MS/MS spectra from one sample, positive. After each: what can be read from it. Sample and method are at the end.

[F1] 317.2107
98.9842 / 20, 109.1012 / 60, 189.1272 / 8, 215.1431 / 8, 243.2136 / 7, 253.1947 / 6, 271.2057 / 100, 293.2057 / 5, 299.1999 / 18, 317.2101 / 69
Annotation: The ion is C20H29O3+. (p = 1.00). Retention time: 6.2 min.
Assigned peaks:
- 109.1012 = C8H13+
- 189.1272 = C13H17O+
- 215.1431 = C15H19O+
- 253.1947 = C19H25+ (loss of CH2O2 + H2O)
- 271.2057 = C19H27O+ (loss of CH2O2)
- 299.1999 = C20H27O2+ (loss of H2O)
- 317.2101 = C20H29O3+ (precursor)

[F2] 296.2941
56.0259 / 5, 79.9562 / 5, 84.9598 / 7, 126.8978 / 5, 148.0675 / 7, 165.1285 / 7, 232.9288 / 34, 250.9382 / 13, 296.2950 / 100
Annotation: Unknown. Retention time: 6.2 min.

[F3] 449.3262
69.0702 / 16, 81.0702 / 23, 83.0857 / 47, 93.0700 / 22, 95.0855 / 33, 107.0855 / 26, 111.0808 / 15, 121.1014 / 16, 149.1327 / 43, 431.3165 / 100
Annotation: The ion is C27H45O5+. (p = 0.94). Retention time: 6.2 min.
Assigned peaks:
- 69.0702 = C5H9+
- 81.0702 = C6H9+
- 83.0857 = C6H11+
- 93.0700 = C7H9+
- 95.0855 = C7H11+
- 107.0855 = C8H11+
- 111.0808 = C7H11O+
- 121.1014 = C9H13+
- 149.1327 = C11H17+
- 431.3165 = C27H43O4+ (loss of H2O)

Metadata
Sample origin: Rattus norvegicus
MS platform: Q Exactive
Preparation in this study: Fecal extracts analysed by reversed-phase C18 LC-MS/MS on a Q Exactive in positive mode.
Treatment: prebiotic diet
Setting: normal light-dark cycle
Material: feces
Data set: ONR Primary - Rat - fecal
